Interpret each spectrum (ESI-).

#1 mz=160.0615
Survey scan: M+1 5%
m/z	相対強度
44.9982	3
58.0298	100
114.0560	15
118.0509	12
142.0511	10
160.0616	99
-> The ion is C6H10NO4-. Retention 1.9 min. Energy setting: 40.
Assigned peaks: 160.0616 = C6H10NO4- precursor; 142.0511 = C6H8NO3- (loss of H2O); 118.0509 = C4H8NO3- (loss of C2H2O); 114.0560 = C5H8NO2- (loss of CH2O2); 58.0298 = C2H4NO- (loss of C4H6O3)

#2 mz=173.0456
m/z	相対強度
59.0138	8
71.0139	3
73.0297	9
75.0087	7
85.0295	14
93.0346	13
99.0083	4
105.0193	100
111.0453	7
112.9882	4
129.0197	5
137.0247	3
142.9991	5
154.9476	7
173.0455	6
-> Likely formula C7H10O5 ([M-H]-, ion C7H9O5-). Retention 1.9 min. Energy setting: 40.
Assigned peaks: 173.0455 = C7H9O5- precursor; 142.9991 = C5H3O5- (loss of C2H6); 129.0197 = C5H5O4- (loss of C2H4O); 112.9882 = C4HO4- (loss of C3H8O); 111.0453 = C6H7O2- (loss of CH2O3); 105.0193 = C3H5O4- (loss of C4H4O); 93.0346 = C6H5O- (loss of CH4O4); 85.0295 = C4H5O2- (loss of C3H4O3); 75.0087 = C2H3O3- (loss of C5H6O2); 73.0297 = C3H5O2- (loss of C4H4O3); 59.0138 = C2H3O2- (loss of C5H6O3)
Ranked candidates for C7H10O5 [M-H]-: 2,3-dihydroxypropanoyl (E)-but-2-enoate, CC=CC(=O)OC(=O)C(O)CO (0.29); 3-oxobut-1-en-2-yl 2,3-dihydroxypropanoate, C=C(OC(=O)C(O)CO)C(C)=O (0.08); shikimic acid, O=C(O)C1=CC(O)C(O)C(O)C1 (0.08); 3-but-2-enoyloxy-2-hydroxypropanoic acid, CC=CC(=O)OCC(O)C(=O)O (0.06); 2-but-2-enoylperoxypropanoic acid, CC=CC(=O)OOC(C)C(=O)O (0.04); not listed (0.45)

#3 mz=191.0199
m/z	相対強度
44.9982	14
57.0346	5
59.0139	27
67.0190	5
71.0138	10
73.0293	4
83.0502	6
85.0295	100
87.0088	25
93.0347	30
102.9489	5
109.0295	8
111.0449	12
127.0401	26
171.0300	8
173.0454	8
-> Best structure, with high confidence: Citric acid, O=C(O)CC(O)(CC(=O)O)C(=O)O (C6H8O7, [M-H]-). Likely class: Carboxylic acids and derivatives. Retention 2.1 min. Energy setting: 40.
Assigned peaks: 87.0088 = C3H3O3- (loss of C3H4O4); 85.0295 = C4H5O2- (loss of C2H2O5); 73.0293 = C3H5O2- (loss of C3H2O5); 71.0138 = C3H3O2- (loss of C3H4O5); 67.0190 = C4H3O- (loss of C2H4O6); 59.0139 = C2H3O2- acetate or sugar cross-ring ion; 57.0346 = C3H5O- (loss of C3H2O6); 44.9982 = CHO2- (loss of C5H6O5)
Ranked candidates for C6H8O7 [M-H]-: Citric acid, O=C(O)CC(O)(CC(=O)O)C(=O)O (0.91); not listed (0.09)

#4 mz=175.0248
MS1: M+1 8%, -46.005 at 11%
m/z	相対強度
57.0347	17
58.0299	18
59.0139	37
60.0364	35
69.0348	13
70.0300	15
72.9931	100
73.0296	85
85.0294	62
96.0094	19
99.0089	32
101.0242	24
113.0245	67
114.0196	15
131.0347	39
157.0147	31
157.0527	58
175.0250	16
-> The ion is C6H7O6-. Retention 1.9 min. Energy setting: 40.
Assigned peaks: 175.0250 = C6H7O6- precursor; 157.0147 = C6H5O5- (loss of H2O); 131.0347 = C5H7O4- (loss of CO2); 113.0245 = C5H5O3- (loss of CH2O3); 101.0242 = C4H5O3- (loss of C2H2O3); 99.0089 = C4H3O3- (loss of C2H4O3); 85.0294 = C4H5O2- (loss of C2H2O4); 73.0296 = C3H5O2- (loss of C3H2O4); 72.9931 = C2HO3- (loss of C4H6O3); 69.0348 = C4H5O- (loss of C2H2O5); 59.0139 = C2H3O2- (loss of C4H4O4); 57.0347 = C3H5O- (loss of C3H2O5)

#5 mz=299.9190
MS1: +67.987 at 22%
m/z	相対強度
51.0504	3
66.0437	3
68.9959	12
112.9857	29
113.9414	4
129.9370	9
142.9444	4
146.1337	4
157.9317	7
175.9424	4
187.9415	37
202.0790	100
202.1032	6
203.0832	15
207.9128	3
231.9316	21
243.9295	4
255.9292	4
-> No annotation. Retention 2.2 min. Energy setting: 40.

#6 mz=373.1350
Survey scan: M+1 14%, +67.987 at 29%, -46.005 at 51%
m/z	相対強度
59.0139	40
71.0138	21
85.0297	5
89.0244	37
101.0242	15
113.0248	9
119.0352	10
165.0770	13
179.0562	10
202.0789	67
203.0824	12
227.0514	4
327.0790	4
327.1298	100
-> The ion is C13H25O12-. Likely class: Fatty Acyls. Retention 2.0 min. Energy setting: 40.
Assigned peaks: 327.1298 = C12H23O10- (loss of CH2O2); 179.0562 = C6H11O6- (loss of C7H14O6); 165.0770 = C6H13O5-; 119.0352 = C4H7O4-; 113.0248 = C5H5O3-; 101.0242 = C4H5O3-; 89.0244 = C3H5O3-; 85.0297 = C4H5O2-; 71.0138 = C3H3O2-; 59.0139 = C2H3O2-

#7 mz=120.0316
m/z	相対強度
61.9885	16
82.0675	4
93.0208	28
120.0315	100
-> The ion is C4H2N5-. Retention 2.4 min. Energy setting: 40.

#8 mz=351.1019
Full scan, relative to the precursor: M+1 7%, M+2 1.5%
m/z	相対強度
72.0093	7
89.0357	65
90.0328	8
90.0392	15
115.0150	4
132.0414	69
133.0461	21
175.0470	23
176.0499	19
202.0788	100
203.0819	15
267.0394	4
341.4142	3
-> The ion is C8H15N8O8-. Likely class: Carboxylic acids and derivatives. Another ion of the same compound would help confirm this. Retention 2.1 min. Energy setting: 40.
Assigned peaks: 175.0470 = C4H7N4O4- (loss of C4H8N4O4); 132.0414 = C3H6N3O3-; 115.0150 = C3H3N2O3-; 89.0357 = C2H5N2O2-; 72.0093 = C2H2NO2-

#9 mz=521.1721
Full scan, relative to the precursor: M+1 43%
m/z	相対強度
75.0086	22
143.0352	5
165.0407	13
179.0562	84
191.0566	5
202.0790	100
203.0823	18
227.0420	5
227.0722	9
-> No annotation. Retention 2.1 min. Energy setting: 40.

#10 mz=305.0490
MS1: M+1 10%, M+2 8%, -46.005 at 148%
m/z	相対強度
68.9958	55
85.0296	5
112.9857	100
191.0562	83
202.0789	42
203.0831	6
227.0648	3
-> The ion is C9H12F3O8-. Another ion of the same compound would help confirm this. Retention 2.0 min. Energy setting: 40.
Assigned peaks: 191.0562 = C7H11O6- (loss of C2HF3O2); 112.9857 = C2F3O2- (loss of C7H12O6); 85.0296 = C4H5O2-; 68.9958 = CF3-

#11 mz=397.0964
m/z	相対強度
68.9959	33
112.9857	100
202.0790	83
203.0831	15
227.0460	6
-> The ion is C12H22NaO13-. Another ion of the same compound would help confirm this. Retention 2.0 min. Energy setting: 40.
Assigned peaks: 112.9857 = C2H2NaO4-; 68.9959 = CH2NaO2-

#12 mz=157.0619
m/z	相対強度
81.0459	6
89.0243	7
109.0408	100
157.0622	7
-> Likely formula C6H10N2O3 ([M-H]-, ion C6H9N2O3-). Retention 1.9 min. Energy setting: 40.
Assigned peaks: 157.0622 = C6H9N2O3- precursor; 109.0408 = C5H5N2O- (loss of CH4O2); 89.0243 = C3H5O3- (loss of C3H4N2); 81.0459 = C4H5N2- (loss of C2H4O3)
Ranked candidates for C6H10N2O3 [M-H]-: 1-(1H-imidazol-4-yl)propane-1,2,3-triol, OCC(O)C(O)c1c[nH]cn1 (0.39); 1-(1H-pyrazol-5-yl)propane-1,2,3-triol, OCC(O)C(O)c1ccn[nH]1 (0.13); not listed (0.48)

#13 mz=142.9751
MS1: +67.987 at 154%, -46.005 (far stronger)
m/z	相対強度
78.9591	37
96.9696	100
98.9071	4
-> The ion is CH4O6P-. Likely class: Organic phosphoric acids and derivatives. Retention 2.3 min. Energy setting: 40.
Assigned peaks: 96.9696 = H2O4P- (loss of CH2O2); 78.9591 = O3P- (loss of CH2O2 + H2O)

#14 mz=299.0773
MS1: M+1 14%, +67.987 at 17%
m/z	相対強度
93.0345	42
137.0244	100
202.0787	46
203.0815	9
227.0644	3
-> Likely formula C13H16O8 ([M-H]-, ion C13H15O8-). Retention 1.9 min. Energy setting: 40.
Assigned peaks: 137.0244 = C7H5O3- (loss of C6H10O5); 93.0345 = C6H5O-
Ranked candidates for C13H16O8 [M-H]-: Benzoic acid + 1O, O-Hex, O=C(O)c1ccc(OC2OC(CO)C(O)C(O)C2O)cc1 (0.06); O=C(O)c1cccc(OC2OC(CO)C(O)C(O)C2O)c1 (0.04); not listed (0.90)

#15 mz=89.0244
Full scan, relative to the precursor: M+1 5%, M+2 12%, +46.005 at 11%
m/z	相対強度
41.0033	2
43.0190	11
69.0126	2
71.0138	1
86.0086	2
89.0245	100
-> The ion is C3H5O3-. Retention 2.2 min. Energy setting: 40.
Assigned peaks: 89.0245 = C3H5O3- precursor; 71.0138 = C3H3O2- (loss of H2O); 43.0190 = C2H3O- (loss of CH2O2); 41.0033 = C2HO- (loss of CH4O2)

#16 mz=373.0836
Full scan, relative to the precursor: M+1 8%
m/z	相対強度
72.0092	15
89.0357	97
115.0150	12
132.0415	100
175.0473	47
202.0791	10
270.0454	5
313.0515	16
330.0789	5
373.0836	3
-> The ion is C8H14N8NaO8-. Another ion of the same compound would help confirm this. Retention 2.1 min. Energy setting: 40.
Assigned peaks: 373.0836 = C8H14N8NaO8- precursor; 330.0789 = C7H13N7NaO7- (loss of HNCO); 313.0515 = C7H10N6NaO7- (loss of CH4N2O); 270.0454 = C6H9N5NaO6- (loss of C2H5N3O2); 175.0473 = C4H7N4O4- (loss of C4H7N4NaO4); 132.0415 = C3H6N3O3-; 115.0150 = C3H3N2O3-; 89.0357 = C2H5N2O2-; 72.0092 = C2H2NO2-

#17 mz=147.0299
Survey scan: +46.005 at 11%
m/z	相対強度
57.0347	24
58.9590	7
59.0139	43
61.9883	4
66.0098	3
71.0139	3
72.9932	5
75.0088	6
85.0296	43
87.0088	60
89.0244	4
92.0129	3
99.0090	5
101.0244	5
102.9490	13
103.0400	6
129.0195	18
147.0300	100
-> The ion is C5H7O5-. Retention 2.1 min. Energy setting: 40.
Assigned peaks: 147.0300 = C5H7O5- precursor; 129.0195 = C5H5O4- (loss of H2O); 103.0400 = C4H7O3- (loss of CO2); 101.0244 = C4H5O3- (loss of CH2O2); 99.0090 = C4H3O3- (loss of CH4O2); 89.0244 = C3H5O3- (loss of C2H2O2); 87.0088 = C3H3O3- (loss of C2H4O2); 85.0296 = C4H5O2- (loss of CH2O3); 75.0088 = C2H3O3- (loss of C3H4O2); 72.9932 = C2HO3- (loss of C3H6O2); 71.0139 = C3H3O2- (loss of C2H4O3); 59.0139 = C2H3O2- (loss of C3H4O3); 57.0347 = C3H5O- (loss of C2H2O4)

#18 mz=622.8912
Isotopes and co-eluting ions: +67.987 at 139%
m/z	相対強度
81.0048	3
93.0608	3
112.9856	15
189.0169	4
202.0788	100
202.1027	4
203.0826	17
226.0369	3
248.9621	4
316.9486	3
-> No confident match or formula. Retention 1.9 min. Energy setting: 40.

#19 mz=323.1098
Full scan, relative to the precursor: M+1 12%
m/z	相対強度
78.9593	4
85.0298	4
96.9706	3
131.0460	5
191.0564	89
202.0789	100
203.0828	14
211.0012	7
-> No annotation. Retention 2.2 min. Energy setting: 40.

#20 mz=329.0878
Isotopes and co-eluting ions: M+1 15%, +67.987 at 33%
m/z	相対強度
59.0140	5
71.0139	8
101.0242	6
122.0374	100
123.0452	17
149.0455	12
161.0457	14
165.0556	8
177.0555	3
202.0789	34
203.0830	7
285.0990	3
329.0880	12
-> Likely formula C14H18O9 ([M-H]-, ion C14H17O9-). Likely class: Organooxygen compounds. Retention 1.9 min. Energy setting: 40.
Assigned peaks: 329.0880 = C14H17O9- precursor; 165.0556 = C9H9O3- (loss of C5H8O6); 161.0457 = C6H9O5- (loss of C8H8O4); 149.0455 = C5H9O5- (loss of C9H8O4); 123.0452 = C7H7O2-; 122.0374 = C7H6O2-•; 101.0242 = C4H5O3-; 71.0139 = C3H3O2-; 59.0140 = C2H3O2-

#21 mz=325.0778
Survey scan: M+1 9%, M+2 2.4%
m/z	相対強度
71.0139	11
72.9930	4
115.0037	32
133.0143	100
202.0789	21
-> Likely formula C11H18O11 ([M-H]-, ion C11H17O11-). Retention 2.1 min. Energy setting: 40.
Assigned peaks: 133.0143 = C4H5O5- (loss of C7H12O6); 115.0037 = C4H3O4-; 71.0139 = C3H3O2-

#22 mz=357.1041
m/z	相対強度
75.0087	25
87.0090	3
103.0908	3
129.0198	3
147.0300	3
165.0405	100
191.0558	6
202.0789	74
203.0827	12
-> The ion is C12H21O12-. Retention 2.1 min. Energy setting: 40.
Assigned peaks: 191.0558 = C7H11O6- (loss of C5H10O6); 165.0405 = C5H9O6- (loss of C7H12O6); 75.0087 = C2H3O3-

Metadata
Instrument: Thermo Orbitrap Exploris 240
Study design: Gastrolobium bilobum plants were studied to find the biosynthetic pathway leading to fluoroacetate. Plants were grown with or without sodium fluoride or fed 13C-labelled precursors, and different tissues were extracted and analysed by untargeted HILIC LC-MS.
Run type: pooled QC
Sample metadata: treatment factor: No Treatment; chromatography: HILIC; Acquity BEH (50 mm length × 2.1 mm i.d. 1.7 µm particle size); material: Plant
Title: Untargeted analysis of Gastrolobium bilobum
